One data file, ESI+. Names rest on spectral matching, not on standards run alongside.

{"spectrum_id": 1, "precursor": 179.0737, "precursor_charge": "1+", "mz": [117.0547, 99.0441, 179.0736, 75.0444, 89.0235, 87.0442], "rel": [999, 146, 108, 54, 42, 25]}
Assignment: Level 3: C7H14O3S | [M+H]+ | C[S+](C)CCC(O)CC(=O)[O-] or isomer. Belongs to Organic acids and derivatives / Hydroxy acids and derivatives. Retention time: 0.7 min.
Peaks:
- m/z 179.0736 precursor
- m/z 117.0547 C5H9O3+ (C2H6S lost)
- m/z 99.0441 C5H7O2+ (C2H8OS lost)
- m/z 89.0235 C3H5O3+ (C4H10S lost)
- m/z 87.0442 C4H7O2+ (C3H8OS lost)
- m/z 75.0444 C3H7O2+

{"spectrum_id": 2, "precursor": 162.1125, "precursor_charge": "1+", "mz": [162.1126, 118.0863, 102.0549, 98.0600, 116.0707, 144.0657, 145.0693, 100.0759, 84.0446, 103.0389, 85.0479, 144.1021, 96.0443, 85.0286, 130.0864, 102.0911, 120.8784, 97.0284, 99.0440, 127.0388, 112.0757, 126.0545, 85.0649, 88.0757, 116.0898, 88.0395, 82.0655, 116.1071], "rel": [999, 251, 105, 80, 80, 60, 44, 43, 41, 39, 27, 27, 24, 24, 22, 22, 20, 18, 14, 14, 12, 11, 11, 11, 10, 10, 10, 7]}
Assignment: Composition C7H16NO3+; not identified further. (p = 0.99). Retention time: 0.7 min.
Peaks:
- m/z 162.1126 precursor
- m/z 144.1021 C7H14NO2+ (H2O lost)
- m/z 130.0864 C6H12NO2+ (CH4O lost)
- m/z 118.0863 C5H12NO2+ (C2H4O lost)
- m/z 116.0707 C5H10NO2+ (C2H6O lost)
- m/z 112.0757 C6H10NO+ (CH6O2 lost)
- m/z 103.0389 C4H7O3+ (C3H9N lost)
- m/z 102.0911 C5H12NO+ (C2H4O2 lost)
- m/z 102.0549 C4H8NO2+ (C3H8O lost)
- m/z 100.0759 C5H10NO+ (C2H6O2 lost)
- m/z 99.0440 C5H7O2+ (C2H9NO lost)
- m/z 98.0600 C5H8NO+ (C2H8O2 lost)
- m/z 96.0443 C5H6NO+ (C2H10O2 lost)
- m/z 88.0757 C4H10NO+ (C3H6O2 lost)
- m/z 85.0649 C5H9O+ (C2H7NO2 lost)
- m/z 85.0286 C4H5O2+ (C3H11NO lost)
- m/z 84.0446 C4H6NO+ (C3H10O2 lost)

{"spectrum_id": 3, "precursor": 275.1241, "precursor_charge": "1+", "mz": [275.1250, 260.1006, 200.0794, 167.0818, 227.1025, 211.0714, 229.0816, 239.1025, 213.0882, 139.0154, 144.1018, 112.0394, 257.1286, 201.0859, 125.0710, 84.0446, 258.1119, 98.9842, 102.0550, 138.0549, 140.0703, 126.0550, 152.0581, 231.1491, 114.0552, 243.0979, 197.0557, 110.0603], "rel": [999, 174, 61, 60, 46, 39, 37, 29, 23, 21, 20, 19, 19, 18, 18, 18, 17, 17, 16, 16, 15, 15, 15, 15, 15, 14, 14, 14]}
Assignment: C11H19N2O6+; most likely C11H18N2O6 as [M+H]+. No structure assigned. (p = 0.91). Retention time: 0.7 min.
Peaks:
- m/z 275.1250 precursor
- m/z 260.1006 C10H16N2O6+•
- m/z 243.0979 C10H15N2O5+ (CH4O lost)
- m/z 239.1025 C11H15N2O4+ (2 H2O lost)
- m/z 229.0816 C9H13N2O5+ (C2H6O lost)
- m/z 227.1025 C10H15N2O4+ (CH4O2 lost)
- m/z 211.0714 C9H11N2O4+ (C2H8O2 lost)
- m/z 200.0794 C8H12N2O4+•
- m/z 197.0557 C8H9N2O4+ (C3H10O2 lost)
- m/z 167.0818 C8H11N2O2+
- m/z 144.1018 C7H14NO2+
- m/z 140.0703 C7H10NO2+
- m/z 138.0549 C7H8NO2+
- m/z 126.0550 C6H8NO2+
- m/z 125.0710 C6H9N2O+
- m/z 114.0552 C5H8NO2+
- m/z 112.0394 C5H6NO2+
- m/z 110.0603 C6H8NO+
- m/z 102.0550 C4H8NO2+
- m/z 84.0446 C4H6NO+

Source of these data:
Source given for the study: Ocean Environmental Samples
Mass spectrometer: Q Exactive
Run details: method: Q Exactive LC-MS
Study: 220420 PlumesBlooms EnvMetabOrbi
Keywords: Ocean
Accession: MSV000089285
